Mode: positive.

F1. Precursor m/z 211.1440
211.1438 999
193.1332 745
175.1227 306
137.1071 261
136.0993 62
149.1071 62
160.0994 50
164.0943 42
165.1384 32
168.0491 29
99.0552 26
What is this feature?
Ion C11H19N2O2+, likely [M+H]+ of C11H18N2O2; structure open. (p = 0.99). Retention 2.3 min.
Peak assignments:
- 137.1071 = C8H13N2+ loss of C3H6O2
- 149.1071 = C9H13N2+ loss of C2H6O2
- 165.1384 = C10H17N2+ loss of CH2O2
- 175.1227 = C11H15N2+ loss of 2 H2O
- 193.1332 = C11H17N2O+ loss of H2O
- 211.1438 = precursor

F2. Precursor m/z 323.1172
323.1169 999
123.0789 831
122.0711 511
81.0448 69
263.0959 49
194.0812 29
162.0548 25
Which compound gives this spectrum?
Composition C14H19N4O3S+; not identified further. Class: Diazines. (p = 0.92). Retention 2.3 min.
Peak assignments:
- 81.0448 = C4H5N2+
- 122.0711 = C6H8N3+
- 123.0789 = C6H9N3+•
- 263.0959 = C12H15N4OS+ loss of C2H4O2
- 323.1169 = precursor
Candidates, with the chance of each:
- Cc1ncc(C[n+]2csc(CCOC(=O)CO)c2C)c(N)n1 as [M]+, p=0.25
- CC(=O)OCCc1sc(=O)n(Cc2cnc(C)nc2N)c1C as [M+H]+ (in silico), p=0.04
- none of these, p=0.71

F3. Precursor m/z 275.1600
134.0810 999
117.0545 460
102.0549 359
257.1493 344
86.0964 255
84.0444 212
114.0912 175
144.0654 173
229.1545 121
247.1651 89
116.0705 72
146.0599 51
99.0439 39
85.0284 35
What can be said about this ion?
Composition C12H23N2O5+; not identified further. Class: Carboxylic acids and derivatives. (p = 1.00). Retention 2.3 min.
Peak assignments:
- 84.0444 = C4H6NO+
- 86.0964 = C5H12N+
- 102.0549 = C4H8NO2+
- 114.0912 = C6H12NO+
- 116.0705 = C5H10NO2+
- 117.0545 = C5H9O3+
- 134.0810 = C5H12NO3+
- 144.0654 = C6H10NO3+
- 146.0599 = C9H8NO+
- 229.1545 = C11H21N2O3+ loss of CH2O2
- 247.1651 = C11H23N2O4+ loss of CO
- 257.1493 = C12H21N2O4+ loss of H2O

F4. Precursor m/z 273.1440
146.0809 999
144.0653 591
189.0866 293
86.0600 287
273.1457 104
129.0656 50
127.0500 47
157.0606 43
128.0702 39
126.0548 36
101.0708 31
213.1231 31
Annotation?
Ion C12H21N2O5+, likely [M+H]+ of C12H20N2O5; structure open. (p = 0.99). Retention 2.3 min.
Peak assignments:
- 86.0600 = C4H8NO+
- 127.0500 = C5H7N2O2+
- 129.0656 = C5H9N2O2+
- 144.0653 = C6H10NO3+
- 146.0809 = C6H12NO3+
- 157.0606 = C6H9N2O3+
- 189.0866 = C7H13N2O4+ loss of C5H8O
- 273.1457 = precursor

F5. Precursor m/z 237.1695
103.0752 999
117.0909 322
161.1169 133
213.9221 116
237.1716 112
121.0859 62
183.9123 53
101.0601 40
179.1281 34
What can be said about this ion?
Ion C11H25O5+, likely [M+H]+ of C11H24O5; structure open. Class: Organooxygen compounds. (p = 0.97). Retention 2.4 min.
Peak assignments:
- 101.0601 = C5H9O2+
- 103.0752 = C5H11O2+
- 117.0909 = C6H13O2+
- 121.0859 = C5H13O3+
- 161.1169 = C8H17O3+ loss of C3H8O2
- 237.1716 = precursor
Candidates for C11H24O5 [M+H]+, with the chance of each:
- CC(O)COC(C)COC(C)COCCO, p=0.29
- CC(CO)OCC(C)OCC(C)OCCO (in silico), p=0.06
- none of these, p=0.65

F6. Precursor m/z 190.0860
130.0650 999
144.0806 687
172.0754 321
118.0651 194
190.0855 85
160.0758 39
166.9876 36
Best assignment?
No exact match. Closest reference: Indolelactic acid, O=C(O)C(O)Cc1c[nH]c2ccccc12 ([M+H]+ 206.0812), shifted by -15.9949 (-O). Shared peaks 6, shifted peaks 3. Likely C11H11NO2, observed as [M+H]+. The link is tentative. Retention 2.4 min.
Peak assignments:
- 118.0651 = C8H8N+ loss of C3H4O2
- 130.0650 = C9H8N+ loss of C2H4O2
- 144.0806 = C10H10N+ loss of CH2O2
- 160.0758 = C10H10NO+ loss of CH2O
- 172.0754 = C11H10NO+ loss of H2O
- 190.0855 = precursor

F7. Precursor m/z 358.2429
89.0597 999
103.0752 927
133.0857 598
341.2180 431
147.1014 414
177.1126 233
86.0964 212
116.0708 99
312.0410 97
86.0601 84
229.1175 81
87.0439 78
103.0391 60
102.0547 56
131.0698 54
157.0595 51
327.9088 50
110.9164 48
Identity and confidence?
Composition C15H36NO8+; not identified further. Class: Organooxygen compounds. (p = 0.99). Retention 2.4 min.
Peak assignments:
- 87.0439 = C4H7O2+
- 89.0597 = C4H9O2+
- 103.0391 = C4H7O3+
- 103.0752 = C5H11O2+
- 131.0698 = C6H11O3+
- 133.0857 = C6H13O3+
- 147.1014 = C7H15O3+
- 177.1126 = C8H17O4+
- 341.2180 = C15H33O8+ loss of NH3

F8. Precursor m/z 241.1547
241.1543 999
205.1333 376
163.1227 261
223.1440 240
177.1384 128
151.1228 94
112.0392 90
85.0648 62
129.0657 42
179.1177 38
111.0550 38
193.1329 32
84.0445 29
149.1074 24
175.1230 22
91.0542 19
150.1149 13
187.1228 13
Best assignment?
Ion C12H21N2O3+, likely [M+H]+ of C12H20N2O3; structure open. (p = 0.93). Retention 2.4 min.
Peak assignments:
- 84.0445 = C4H6NO+
- 85.0648 = C5H9O+
- 91.0542 = C7H7+
- 111.0550 = C5H7N2O+
- 112.0392 = C5H6NO2+
- 129.0657 = C5H9N2O2+
- 149.1074 = C9H13N2+ loss of C3H8O3
- 151.1228 = C9H15N2+ loss of C3H6O3
- 163.1227 = C10H15N2+ loss of C2H6O3
- 175.1230 = C11H15N2+ loss of CH6O3
- 177.1384 = C11H17N2+ loss of CH2O2 + H2O
- 179.1177 = C10H15N2O+ loss of C2H6O2
- 193.1329 = C11H17N2O+ loss of CH4O2
- 205.1333 = C12H17N2O+ loss of 2 H2O
- 223.1440 = C12H19N2O2+ loss of H2O
- 241.1543 = precursor
Candidates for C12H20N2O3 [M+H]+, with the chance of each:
- 4-(5-butylpyrazin-2-yl)butane-1,2,3-triol, CCCCc1cnc(CC(O)C(O)CO)cn1, p=0.21
- 4-(6-butylpyrazin-2-yl)butane-1,2,3-triol, CCCCc1cncc(CC(O)C(O)CO)n1, p=0.11
- none of these, p=0.68

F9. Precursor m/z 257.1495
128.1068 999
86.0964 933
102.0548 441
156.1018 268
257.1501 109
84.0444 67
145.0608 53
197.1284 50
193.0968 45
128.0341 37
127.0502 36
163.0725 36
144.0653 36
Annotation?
Composition C12H21N2O4+; not identified further. Class: Carboxylic acids and derivatives. (p = 0.98). Retention 2.4 min.
Peak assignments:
- 84.0444 = C4H6NO+
- 86.0964 = C5H12N+
- 102.0548 = C4H8NO2+
- 128.1068 = C7H14NO+
- 145.0608 = C5H9N2O3+
- 156.1018 = C8H14NO2+
- 193.0968 = C10H13N2O2+ loss of C2H8O2
- 197.1284 = C10H17N2O2+ loss of C2H4O2
- 257.1501 = precursor

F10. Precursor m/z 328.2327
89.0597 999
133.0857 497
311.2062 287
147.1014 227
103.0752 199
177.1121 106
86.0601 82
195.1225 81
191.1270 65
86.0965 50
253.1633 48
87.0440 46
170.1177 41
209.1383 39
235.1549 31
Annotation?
Ion C14H34NO7+, likely [M+NH4]+ of C14H30O7; structure open. Class: Organooxygen compounds. (p = 0.99). Retention 2.4 min.
Peak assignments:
- 87.0440 = C4H7O2+
- 89.0597 = C4H9O2+
- 103.0752 = C5H11O2+
- 133.0857 = C6H13O3+
- 147.1014 = C7H15O3+
- 170.1177 = C9H16NO2+
- 177.1121 = C8H17O4+
- 195.1225 = C8H19O5+
- 253.1633 = C11H25O6+ loss of C3H9NO
- 311.2062 = C14H31O7+ loss of NH3
Candidates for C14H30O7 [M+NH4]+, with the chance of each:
- OCCCOCCOCCOCCOCCOCCCO, p=0.10
- OCCCOCCCOCCOCCOCCOCCO (in silico), p=0.05
- CC(O)COC(C)COCCOCCOCCOCCO (in silico), p=0.04
- none of these, p=0.81

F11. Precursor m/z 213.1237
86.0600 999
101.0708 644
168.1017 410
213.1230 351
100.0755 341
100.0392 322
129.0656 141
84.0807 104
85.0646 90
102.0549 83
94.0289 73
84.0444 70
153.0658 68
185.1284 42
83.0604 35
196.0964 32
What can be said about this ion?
Composition C10H17N2O3+; not identified further. (p = 0.98). Retention 2.5 min.
Peak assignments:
- 84.0444 = C4H6NO+
- 84.0807 = C5H10N+
- 85.0646 = C5H9O+
- 86.0600 = C4H8NO+
- 94.0289 = C5H4NO+
- 100.0392 = C4H6NO2+
- 100.0755 = C5H10NO+
- 101.0708 = C4H9N2O+
- 102.0549 = C4H8NO2+
- 129.0656 = C5H9N2O2+ loss of C5H8O
- 153.0658 = C7H9N2O2+ loss of C3H8O
- 168.1017 = C9H14NO2+ loss of CH3NO
- 185.1284 = C9H17N2O2+ loss of CO
- 213.1230 = precursor

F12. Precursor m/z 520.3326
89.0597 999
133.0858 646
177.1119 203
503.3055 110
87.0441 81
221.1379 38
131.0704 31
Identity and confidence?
Level 2: undecaethylene glycol | C22H46O12 | [M+NH4]+ | C(O)COCCOCCOCCOCCOCCOCCOCCOCCOCCOCCO. Belongs to Organic oxygen compounds > Organooxygen compounds. Retention 2.5 min.
Peak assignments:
- 87.0441 = C4H7O2+
- 89.0597 = C4H9O2+
- 131.0704 = C6H11O3+
- 133.0858 = C6H13O3+
- 177.1119 = C8H17O4+
- 221.1379 = C10H21O5+
- 503.3055 = C22H47O12+ loss of NH3

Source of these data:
MS platform: Q Exactive
Method: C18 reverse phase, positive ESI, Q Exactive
Run type: blank
Study: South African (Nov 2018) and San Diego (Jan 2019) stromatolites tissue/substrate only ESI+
